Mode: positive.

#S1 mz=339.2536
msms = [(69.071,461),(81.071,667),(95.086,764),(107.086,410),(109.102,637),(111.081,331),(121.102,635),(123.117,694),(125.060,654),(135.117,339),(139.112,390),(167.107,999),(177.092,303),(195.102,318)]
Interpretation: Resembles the [M+H-H2O]+ spectrum of FA 18:1;O2 (m/z 297.2424); the precursor differs by +C2H2O. (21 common, 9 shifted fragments) Ion formula C20H35O4+. The formula is firmer than the structure. Elutes at 15.3 min.

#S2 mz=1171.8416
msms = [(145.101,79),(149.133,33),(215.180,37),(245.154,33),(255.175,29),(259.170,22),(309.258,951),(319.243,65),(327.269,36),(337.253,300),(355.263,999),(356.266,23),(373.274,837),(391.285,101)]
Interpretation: Unassigned. Elutes at 15.4 min.

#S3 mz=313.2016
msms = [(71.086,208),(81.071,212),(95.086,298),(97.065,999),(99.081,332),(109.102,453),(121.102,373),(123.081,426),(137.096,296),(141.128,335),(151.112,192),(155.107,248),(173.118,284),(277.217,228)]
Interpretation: The ion is C17H29O5+. Another ion of the same compound would help confirm this. Confidence 0.96. Elutes at 15.2 min.

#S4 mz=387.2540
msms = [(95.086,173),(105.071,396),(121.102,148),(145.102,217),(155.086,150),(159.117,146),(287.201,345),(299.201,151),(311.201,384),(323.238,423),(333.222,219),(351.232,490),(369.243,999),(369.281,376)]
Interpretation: The ion is C24H35O4+. Confidence 1.00. Elutes at 15.2 min.

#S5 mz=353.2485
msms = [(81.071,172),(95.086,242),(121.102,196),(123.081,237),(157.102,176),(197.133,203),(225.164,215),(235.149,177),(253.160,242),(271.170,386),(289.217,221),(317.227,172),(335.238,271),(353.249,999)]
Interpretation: The ion is C24H33O2+. Confidence 1.00. Elutes at 15.3 min.

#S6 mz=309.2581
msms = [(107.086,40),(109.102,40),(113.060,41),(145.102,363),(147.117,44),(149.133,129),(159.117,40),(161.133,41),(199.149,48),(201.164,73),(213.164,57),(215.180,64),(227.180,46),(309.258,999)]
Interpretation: The ion is C23H33+. May be an in-source fragment. Confidence 0.96. Elutes at 15.3 min.

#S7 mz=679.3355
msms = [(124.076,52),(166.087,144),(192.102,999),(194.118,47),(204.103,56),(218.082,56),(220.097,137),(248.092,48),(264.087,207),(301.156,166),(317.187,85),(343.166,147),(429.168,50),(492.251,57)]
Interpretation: Unassigned. Elutes at 15.1 min.

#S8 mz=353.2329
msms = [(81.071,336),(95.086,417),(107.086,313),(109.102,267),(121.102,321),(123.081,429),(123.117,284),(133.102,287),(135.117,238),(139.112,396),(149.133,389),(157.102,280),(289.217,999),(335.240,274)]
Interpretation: Likely formula C20H32O5 ([M+H]+, ion C20H33O5+). Class: Prenol lipids. Confidence 0.90. Elutes at 15.3 min.

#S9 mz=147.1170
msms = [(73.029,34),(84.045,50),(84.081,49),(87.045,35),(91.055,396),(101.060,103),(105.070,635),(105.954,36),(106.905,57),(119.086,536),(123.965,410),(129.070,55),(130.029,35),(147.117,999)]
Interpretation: The ion is C11H15+. Confidence 1.00. Elutes at 15.3 min.

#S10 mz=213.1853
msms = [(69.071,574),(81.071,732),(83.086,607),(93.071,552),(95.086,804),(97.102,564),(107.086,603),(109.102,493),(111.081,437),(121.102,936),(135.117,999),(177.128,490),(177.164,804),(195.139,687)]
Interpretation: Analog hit: 5-Dodecanolide | CCCCCCCC1CCCC(=O)O1 | [M+H]+ | delta +14.0157 | +CH2. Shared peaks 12, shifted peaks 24. So [M+H]+ of C13H24O2. Reads as one more CH2 (methylated form or homolog). Treat the relationship as a lead only. Elutes at 15.2 min.

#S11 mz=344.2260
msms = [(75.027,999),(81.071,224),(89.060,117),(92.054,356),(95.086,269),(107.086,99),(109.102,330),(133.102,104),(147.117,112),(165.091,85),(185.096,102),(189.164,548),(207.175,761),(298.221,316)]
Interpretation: Likely formula C18H33NO3S ([M+H]+, ion C18H34NO3S+). Confidence 0.93. Elutes at 15.2 min.

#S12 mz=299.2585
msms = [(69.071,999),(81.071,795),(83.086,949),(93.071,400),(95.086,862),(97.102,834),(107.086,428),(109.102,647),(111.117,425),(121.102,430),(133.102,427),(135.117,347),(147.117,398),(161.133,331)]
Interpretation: The ion is C18H35O3+. Confidence 1.00. Elutes at 15.2 min.

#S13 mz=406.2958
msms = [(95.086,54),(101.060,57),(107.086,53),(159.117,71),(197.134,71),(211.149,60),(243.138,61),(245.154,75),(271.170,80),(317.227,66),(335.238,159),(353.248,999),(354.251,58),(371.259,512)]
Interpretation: The ion is C24H40NO4+. Confidence 1.00. Elutes at 15.3 min.

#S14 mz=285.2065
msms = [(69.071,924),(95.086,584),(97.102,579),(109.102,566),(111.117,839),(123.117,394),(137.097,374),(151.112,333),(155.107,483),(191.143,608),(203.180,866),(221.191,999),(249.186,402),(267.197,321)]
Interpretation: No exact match. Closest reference: Dodecanedioic acid, O=C(O)CCCCCCCCCCC(=O)O ([M+H]+ 231.1591), shifted by +54.0470 (+C4H6). (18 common, 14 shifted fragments) So [M+H]+ of C16H28O4. The scaffold is a hypothesis. Elutes at 15.1 min.

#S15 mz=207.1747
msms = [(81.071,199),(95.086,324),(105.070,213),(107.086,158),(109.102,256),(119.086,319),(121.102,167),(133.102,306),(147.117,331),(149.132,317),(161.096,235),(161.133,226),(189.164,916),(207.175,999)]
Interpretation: The ion is C14H23O+. Confidence 1.00. Elutes at 15.2 min.

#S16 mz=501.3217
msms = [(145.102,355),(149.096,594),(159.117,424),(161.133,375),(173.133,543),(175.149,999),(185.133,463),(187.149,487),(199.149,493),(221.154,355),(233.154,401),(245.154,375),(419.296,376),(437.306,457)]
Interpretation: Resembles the [M+H]+ spectrum of ilexgeninA (CC1CCC2(C(=O)O)CCC3(C)C(=CCC4C5(C)CCC(O)C(C)(C(=O)O)C5CCC43C)C2C1(C)O, m/z 503.3367); the precursor differs by -H2. (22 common, 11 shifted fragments) That gives C30H44O6 ([M+H]+). Treat the relationship as a lead only. Elutes at 15.2 min.

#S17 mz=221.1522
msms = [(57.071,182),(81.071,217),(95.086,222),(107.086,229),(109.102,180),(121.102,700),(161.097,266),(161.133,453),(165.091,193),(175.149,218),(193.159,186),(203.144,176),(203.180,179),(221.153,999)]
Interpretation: The ion is C12H22NaO2+. Confidence 0.90. Elutes at 15.1 min.

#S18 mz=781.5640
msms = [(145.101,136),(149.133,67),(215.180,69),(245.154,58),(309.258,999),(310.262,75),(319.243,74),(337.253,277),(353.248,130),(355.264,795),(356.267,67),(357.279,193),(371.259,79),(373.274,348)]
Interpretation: The ion is C48H77O8+. Confidence 1.00. Elutes at 15.3 min.

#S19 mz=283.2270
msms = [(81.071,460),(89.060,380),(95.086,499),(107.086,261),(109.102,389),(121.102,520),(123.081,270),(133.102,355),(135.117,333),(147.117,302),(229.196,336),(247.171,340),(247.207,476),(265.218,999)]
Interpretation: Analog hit: FA 18:2;O3 | [M+H-H2O]+ | delta -27.9949 | -CO. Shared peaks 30, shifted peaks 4. That gives C17H31O3+. Treat the relationship as a lead only. Elutes at 15.1 min.

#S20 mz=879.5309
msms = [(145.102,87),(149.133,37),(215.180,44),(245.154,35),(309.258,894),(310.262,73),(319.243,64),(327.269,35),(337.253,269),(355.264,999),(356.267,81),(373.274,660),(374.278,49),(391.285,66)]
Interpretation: Not annotated. Elutes at 15.3 min.

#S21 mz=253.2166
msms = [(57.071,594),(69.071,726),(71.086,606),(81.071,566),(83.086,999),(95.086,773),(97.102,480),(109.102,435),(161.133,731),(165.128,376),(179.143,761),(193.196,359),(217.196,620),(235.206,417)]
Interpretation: The ion is C16H29O2+. Confidence 1.00. Elutes at 15.3 min.

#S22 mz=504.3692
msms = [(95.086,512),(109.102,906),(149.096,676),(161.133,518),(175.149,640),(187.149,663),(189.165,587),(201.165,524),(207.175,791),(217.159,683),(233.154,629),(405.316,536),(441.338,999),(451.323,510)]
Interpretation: The ion is C30H50NO5+. Confidence 0.99. Elutes at 15.2 min.

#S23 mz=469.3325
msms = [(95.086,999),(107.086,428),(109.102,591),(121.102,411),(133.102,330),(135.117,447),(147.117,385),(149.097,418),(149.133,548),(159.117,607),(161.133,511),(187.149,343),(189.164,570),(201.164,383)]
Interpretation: The ion is C30H45O4+. Confidence 1.00. Elutes at 15.2 min.

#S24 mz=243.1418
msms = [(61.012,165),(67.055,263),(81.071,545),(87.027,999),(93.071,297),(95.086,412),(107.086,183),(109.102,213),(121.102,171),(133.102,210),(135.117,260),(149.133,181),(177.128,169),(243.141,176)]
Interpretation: Precursor ion composition C13H23O2S+; no structure assigned. Elutes at 15.2 min.

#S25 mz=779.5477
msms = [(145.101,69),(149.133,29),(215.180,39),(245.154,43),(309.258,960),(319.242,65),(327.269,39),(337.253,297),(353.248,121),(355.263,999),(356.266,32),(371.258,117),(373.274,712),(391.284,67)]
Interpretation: Unknown. Elutes at 15.3 min.

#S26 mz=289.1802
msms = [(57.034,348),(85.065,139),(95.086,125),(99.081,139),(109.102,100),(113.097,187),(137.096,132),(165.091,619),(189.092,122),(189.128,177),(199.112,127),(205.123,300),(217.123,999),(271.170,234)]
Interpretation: The ion is C18H25O3+. Confidence 0.99. Elutes at 15.3 min.

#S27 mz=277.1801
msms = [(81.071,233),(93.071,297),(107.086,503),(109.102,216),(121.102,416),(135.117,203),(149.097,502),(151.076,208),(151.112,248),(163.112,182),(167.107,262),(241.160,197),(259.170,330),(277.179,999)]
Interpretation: Level 3: related to the [M+H]+ ion of Nootkatone, C=C(C)C1CCC2=CC(=O)CC(C)C2(C)C1, with +C2H2O2 (+58.0055 Da). (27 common, 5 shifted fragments) Ion C17H25O3+, neutral C17H24O3. The scaffold is a hypothesis. Elutes at 15.3 min.

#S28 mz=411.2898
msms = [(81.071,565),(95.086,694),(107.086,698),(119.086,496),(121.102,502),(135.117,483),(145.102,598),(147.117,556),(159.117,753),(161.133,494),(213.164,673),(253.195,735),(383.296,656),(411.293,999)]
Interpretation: The ion is C27H39O3+. May be an in-source fragment. Confidence 1.00. Elutes at 15.1 min.

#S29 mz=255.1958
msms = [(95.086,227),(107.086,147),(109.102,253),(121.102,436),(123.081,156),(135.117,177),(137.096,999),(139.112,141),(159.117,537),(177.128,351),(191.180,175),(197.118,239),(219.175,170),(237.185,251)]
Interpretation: The ion is C15H27O3+. Confidence 1.00. Elutes at 15.2 min.

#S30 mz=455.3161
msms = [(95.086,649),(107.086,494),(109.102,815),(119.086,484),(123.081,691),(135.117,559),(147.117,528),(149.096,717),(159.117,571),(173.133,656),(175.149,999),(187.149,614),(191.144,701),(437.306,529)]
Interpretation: Level 3: related to the [M+H-H2O]+ ion of Asiatic Acid, CC1CCC2(C(=O)O)CCC3(C)C(=CCC4C5(C)CC(O)C(O)C(C)(CO)C5CCC43C)C2C1C, with -CH4 (-16.0313 Da). 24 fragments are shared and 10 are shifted. That gives C29H43O4+. Treat the relationship as a lead only. Elutes at 15.1 min.

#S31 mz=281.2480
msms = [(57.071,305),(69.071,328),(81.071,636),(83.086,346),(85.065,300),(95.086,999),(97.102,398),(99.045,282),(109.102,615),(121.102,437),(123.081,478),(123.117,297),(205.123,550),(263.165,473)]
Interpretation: The ion is C18H33O2+. Confidence 1.00. Elutes at 15.2 min.

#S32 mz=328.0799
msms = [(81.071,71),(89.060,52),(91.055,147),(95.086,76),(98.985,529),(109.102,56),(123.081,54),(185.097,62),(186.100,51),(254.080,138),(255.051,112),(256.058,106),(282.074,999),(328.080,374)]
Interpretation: Best structure, with high confidence: Fluazifop, CC(Oc1ccc(Oc2ccc(C(F)(F)F)cn2)cc1)C(=O)O (C15H12F3NO4, [M+H]+). Confidence 1.00. Elutes at 15.3 min.
Possible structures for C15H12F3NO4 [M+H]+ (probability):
Fluazifop, CC(Oc1ccc(Oc2ccc(C(F)(F)F)cn2)cc1)C(=O)O, p=1.00
not listed, p=0.00

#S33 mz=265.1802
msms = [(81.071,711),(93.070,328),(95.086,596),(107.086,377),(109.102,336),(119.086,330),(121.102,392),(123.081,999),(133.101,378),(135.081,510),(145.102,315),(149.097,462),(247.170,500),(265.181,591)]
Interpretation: The ion is C16H25O3+. Confidence 1.00. Elutes at 15.2 min.

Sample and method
Sample origin: Mus musculus
Instrument: Q-Exactive
Study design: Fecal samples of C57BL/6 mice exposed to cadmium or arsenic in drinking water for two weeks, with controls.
This injection: time: 2 weeks exposure; method: nanoLC Q-Exactive positive DDA; strain: C57BL/6; material: feces; medium: drinking water
Study: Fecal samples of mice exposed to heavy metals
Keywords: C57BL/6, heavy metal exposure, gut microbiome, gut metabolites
